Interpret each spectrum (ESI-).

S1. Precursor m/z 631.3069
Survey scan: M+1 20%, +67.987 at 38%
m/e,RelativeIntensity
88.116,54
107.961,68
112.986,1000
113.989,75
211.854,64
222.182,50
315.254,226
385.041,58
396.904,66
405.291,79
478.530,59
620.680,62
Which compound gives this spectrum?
Unknown. tR 104 s. Collision energy 30.

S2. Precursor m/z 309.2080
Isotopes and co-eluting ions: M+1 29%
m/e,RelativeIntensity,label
83.050,207,C5H7O-
91.969,199,
96.960,966,
137.097,460,C9H13O-
152.084,485,C9H12O2-•
155.108,454,C9H15O2-
171.102,747,C9H15O3-
185.118,261,C10H17O3-
209.118,375,C12H17O3-
209.155,437,C13H21O2-
214.913,189,
236.934,205,
263.202,246,C17H27O2- (CH2O2 lost)
291.196,1000,C18H27O3- (H2O lost)
309.206,377,C18H29O4- precursor
What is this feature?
The ion is C18H29O4-. tR 105 s. Collision energy 30.

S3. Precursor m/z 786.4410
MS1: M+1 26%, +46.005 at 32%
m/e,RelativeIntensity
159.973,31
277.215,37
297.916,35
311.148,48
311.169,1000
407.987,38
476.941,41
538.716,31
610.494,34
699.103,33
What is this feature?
No annotation. tR 105 s. Collision energy 30.

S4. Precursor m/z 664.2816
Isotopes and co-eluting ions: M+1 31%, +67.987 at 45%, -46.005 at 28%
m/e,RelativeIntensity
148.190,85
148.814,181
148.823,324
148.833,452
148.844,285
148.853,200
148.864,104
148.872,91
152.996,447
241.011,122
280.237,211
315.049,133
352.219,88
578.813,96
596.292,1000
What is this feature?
Unknown. tR 106 s. Collision energy 30.

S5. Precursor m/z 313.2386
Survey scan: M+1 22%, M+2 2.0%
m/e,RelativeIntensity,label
75.009,24,
99.081,34,
125.097,38,C8H13O-
127.076,23,
127.113,40,C8H15O-
129.092,160,C7H13O2-
137.097,14,
139.113,14,
141.128,29,
155.108,39,C9H15O2-
157.123,33,
165.092,46,C10H13O2-
171.103,151,C9H15O3-
183.102,14,
183.139,306,C11H19O2-
185.008,33,
185.119,21,
186.016,26,
195.139,50,C12H19O2-
199.098,37,C10H15O4-
199.134,27,
201.113,886,C10H17O4-
213.150,20,
255.233,23,
277.217,162,C18H29O2- (2 H2O lost)
295.228,215,C18H31O3- (H2O lost)
311.223,18,
313.239,1000,C18H33O4- precursor
What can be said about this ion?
Ion C18H33O4-, likely [M-H]- of C18H34O4; structure open. Likely class: Fatty Acyls. tR 107 s. Collision energy 30.

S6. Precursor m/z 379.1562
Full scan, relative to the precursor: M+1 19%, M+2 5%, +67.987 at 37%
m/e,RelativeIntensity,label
110.146,20,
121.907,17,
127.051,63,
145.061,57,
174.956,86,
221.024,18,
295.228,41,
311.169,1000,C17H27O3S- (CHNaO2 lost)
317.260,45,
What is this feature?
Ion C18H28NaO5S-, likely [M-H+HCOONa]- of C17H28O3S; structure open. Likely class: Benzene and substituted derivatives. Another ion of the same compound would help confirm this. tR 107 s. Collision energy 30.

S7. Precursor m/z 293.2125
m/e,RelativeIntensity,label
86.046,16,
96.960,19,
125.931,15,
140.821,15,
192.115,46,
218.277,14,
220.147,389,C14H20O2-•
221.155,1000,C14H21O2- (C4H8O lost)
236.105,589,
275.202,27,
282.287,14,
293.213,64,C18H29O3- precursor
What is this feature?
Ion C18H29O3-, likely [M-H]- of C18H30O3; structure open. tR 107 s. Collision energy 30.

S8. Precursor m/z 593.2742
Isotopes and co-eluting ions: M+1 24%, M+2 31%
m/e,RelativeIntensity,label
83.053,91,
95.974,102,
152.996,861,C3H6O5P-
199.183,95,
223.002,123,C6H8O7P-
241.012,380,C6H10O8P-
277.218,1000,C18H29O2-
315.049,388,C9H16O10P-
370.164,101,C18H26O8-•
550.101,103,
584.029,116,
593.274,736,C27H46O12P- precursor
Identity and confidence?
Level 3: LPI 18:3 | C27H47O12P | [M-H]-. tR 108 s. Collision energy 30.

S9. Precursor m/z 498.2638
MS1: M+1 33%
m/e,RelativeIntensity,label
78.959,39,
121.860,26,
176.983,29,
196.038,162,C5H11NO5P-
203.180,78,C15H23-
214.049,99,C5H13NO6P-
223.171,36,
257.228,286,C19H29-
259.971,29,
268.933,33,
273.037,30,
301.217,1000,C20H29O2-
315.254,40,C18H35O4-
386.746,28,
421.808,27,
What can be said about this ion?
Lipid: LPE 20:5 (C25H42NO7P, [M-H]-). tR 108 s. Collision energy 30.

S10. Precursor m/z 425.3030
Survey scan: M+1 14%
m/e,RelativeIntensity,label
109.041,61,C5H5N2O-
120.082,59,C8H10N-
127.051,787,C5H7N2O2-
128.035,142,C5H6NO3-
145.062,1000,C5H9N2O3-
227.202,112,C14H27O2-
228.205,486,
237.161,94,C13H21N2O2-
255.093,59,
311.169,64,
345.292,284,C22H37N2O- (CH4O4 lost)
363.301,194,C22H39N2O2- (CH2O3 lost)
381.314,100,C22H41N2O3- (CO2 lost)
381.348,58,
407.293,97,C23H39N2O4- (H2O lost)
425.302,771,C23H41N2O5- precursor
Best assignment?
Ion C23H41N2O5-, likely [M-H]- of C23H42N2O5; structure open. Likely class: Carboxylic acids and derivatives. tR 109 s. Collision energy 30.
Ranked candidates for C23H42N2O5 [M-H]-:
0.06 CCCCCCCCC1OC1CCCCCCCC(=O)NC(CCC(N)=O)C(=O)O (in silico)
0.94 none of these

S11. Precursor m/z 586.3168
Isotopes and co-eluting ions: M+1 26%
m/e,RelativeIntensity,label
85.994,40,
183.034,44,
203.180,48,C15H23-
219.971,43,
224.069,112,C7H15NO5P-
242.080,67,C7H17NO6P-
257.228,306,C19H29-
272.088,44,
277.218,385,C18H29O2-
277.823,42,
296.200,44,C13H31NO4P-
301.217,1000,C20H29O2-
308.730,51,
367.892,40,
526.294,193,C27H45NO7P- (C2H4O2 lost)
What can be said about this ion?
[M+HCOO]- of LPC 20:5, C28H48NO7P (rule-based lipid annotation). tR 109 s. Collision energy 30.

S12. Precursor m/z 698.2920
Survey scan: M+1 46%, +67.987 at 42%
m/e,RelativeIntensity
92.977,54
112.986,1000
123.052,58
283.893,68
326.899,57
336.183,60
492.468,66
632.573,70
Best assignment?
No annotation. tR 109 s. Collision energy 30.

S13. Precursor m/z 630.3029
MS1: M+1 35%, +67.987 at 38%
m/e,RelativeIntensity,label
84.974,26,
112.986,1000,C2H2NaO4-
133.014,59,C4H5O5-
160.842,29,
224.204,29,
228.887,32,
277.217,95,C18H29O2-
278.220,35,
Best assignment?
The ion is C28H50NNaO11P-. Another ion of the same compound would help confirm this. tR 110 s. Collision energy 30.

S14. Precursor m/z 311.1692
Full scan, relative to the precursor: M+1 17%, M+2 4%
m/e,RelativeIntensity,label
146.961,5,
171.103,6,C9H15O3-
174.956,8,
183.012,43,C8H7O3S-
184.020,28,C8H8O3S-•
293.213,6,
311.169,1000,C17H27O3S- precursor
What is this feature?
Ion C17H27O3S-, likely [M-H]- of C17H28O3S; structure open. Likely class: Benzene and substituted derivatives. tR 112 s. Collision energy 30.
Ranked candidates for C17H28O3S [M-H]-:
0.12 4-undecan-3-ylbenzenesulfonic acid, CCCCCCCCC(CC)c1ccc(S(=O)(=O)O)cc1
0.11 4-undecan-6-ylbenzenesulfonic acid, CCCCCC(CCCCC)c1ccc(S(=O)(=O)O)cc1
0.06 4-undecan-2-ylbenzenesulfonic acid, CCCCCCCCCC(C)c1ccc(S(=O)(=O)O)cc1
0.05 C11-LAS, CCCCCCC(CCCC)c1ccc(S(=O)(=O)O)cc1
0.66 none of these

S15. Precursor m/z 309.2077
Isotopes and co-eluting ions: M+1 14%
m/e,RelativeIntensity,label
96.960,643,
144.893,386,
152.084,479,C9H12O2-•
155.108,555,C9H15O2-
171.103,726,C9H15O3-
194.792,311,
209.118,569,C12H17O3-
209.155,598,C13H21O2-
219.175,316,C15H23O- (C3H6O3 lost)
247.207,716,C17H27O- (CH2O3 lost)
265.217,402,C17H29O2- (CO2 lost)
278.937,401,
281.094,313,
291.197,1000,C18H27O3- (H2O lost)
294.101,357,
Identity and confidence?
The ion is C18H29O4-. tR 113 s. Collision energy 30.

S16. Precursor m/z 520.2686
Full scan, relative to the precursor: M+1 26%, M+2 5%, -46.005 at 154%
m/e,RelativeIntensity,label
152.996,1000,C3H6O5P-
171.006,55,C3H8O6P-
279.233,10,
433.236,231,C21H38O7P- (C3H5NO2 lost)
Identity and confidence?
The ion is C24H43NO9P-. Likely class: Glycerophospholipids. tR 113 s. Collision energy 30.

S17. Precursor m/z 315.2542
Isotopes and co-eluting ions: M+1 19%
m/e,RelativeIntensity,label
127.113,15,C8H15O-
141.128,18,C9H17O-
143.108,9,C8H15O2-
155.108,11,C9H15O2-
157.124,8,C9H17O2-
171.103,17,C9H15O3-
171.139,14,C10H19O2-
201.113,11,C10H17O4-
269.249,6,
279.233,20,C18H31O2- (2 H2O lost)
295.228,6,
297.244,175,C18H33O3- (H2O lost)
313.239,72,
315.254,1000,C18H35O4- precursor
Identity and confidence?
The ion is C18H35O4-. Likely class: Fatty Acyls. tR 113 s. Collision energy 30.

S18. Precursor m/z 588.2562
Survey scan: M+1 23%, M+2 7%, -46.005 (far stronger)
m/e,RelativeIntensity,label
117.076,57,
124.949,46,
152.996,1000,
169.995,51,C2H4NO8-
186.076,45,C6H13NNaO4-
205.984,60,C3H6NNaO6P-
262.010,203,C6H10NNaO7P-
279.234,122,C18H31O2-
280.021,189,C6H12NNaO8P-
408.680,58,
424.377,56,
455.219,248,
542.250,774,C24H42NNaO9P- (CH2O2 lost)
Which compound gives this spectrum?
The ion is C25H44NNaO11P-. Likely class: Glycerophospholipids. Another ion of the same compound would help confirm this. tR 114 s. Collision energy 30.

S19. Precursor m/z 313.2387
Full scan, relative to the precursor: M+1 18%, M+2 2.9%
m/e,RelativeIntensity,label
75.008,43,C2H3O3-
99.081,36,C6H11O-
100.931,19,
125.097,23,
127.113,34,C8H15O-
129.092,83,C7H13O2-
141.129,20,
165.092,26,C10H13O2-
171.103,117,C9H15O3-
183.139,234,C11H19O2-
185.008,32,
195.139,57,C12H19O2-
198.807,18,
199.097,25,C10H15O4-
199.134,32,C11H19O3-
200.107,17,
201.113,614,C10H17O4-
212.065,19,
213.150,28,C12H21O3-
218.869,17,
234.742,21,
255.233,52,C16H31O2- (C2H2O2 lost)
277.218,115,C18H29O2- (2 H2O lost)
295.228,189,C18H31O3- (H2O lost)
297.827,18,
311.223,45,
313.239,1000,C18H33O4- precursor
Annotation?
Ion C18H33O4-, likely [M-H]- of C18H34O4; structure open. Likely class: Fatty Acyls. tR 114 s. Collision energy 30.

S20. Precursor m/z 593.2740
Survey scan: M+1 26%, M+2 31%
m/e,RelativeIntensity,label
78.909,157,
152.996,1000,C3H6O5P-
241.013,345,C6H10O8P-
277.218,810,C18H29O2-
315.050,541,
318.230,137,
329.009,147,
458.187,145,C25H31O6P-•
474.489,140,
538.133,167,
581.319,179,
593.277,376,C27H46O12P- precursor
Best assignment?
Fragments are those of a lysophosphatidylinositol. Mass fits LPI 18:3, C27H47O12P, as [M-H]-. tR 115 s. Collision energy 30.

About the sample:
Source: Helicoverpa armigera
MS platform: Thermo Fusion Tribrid Orbitrap
Preparation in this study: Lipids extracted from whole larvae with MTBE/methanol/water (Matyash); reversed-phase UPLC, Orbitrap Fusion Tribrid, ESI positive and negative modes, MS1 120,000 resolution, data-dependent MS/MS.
Time: mid response (12-24 h)
Method: negative mode
Treatment: artificial diet (control)
Medium: artificial diet
Material: whole larvae
Data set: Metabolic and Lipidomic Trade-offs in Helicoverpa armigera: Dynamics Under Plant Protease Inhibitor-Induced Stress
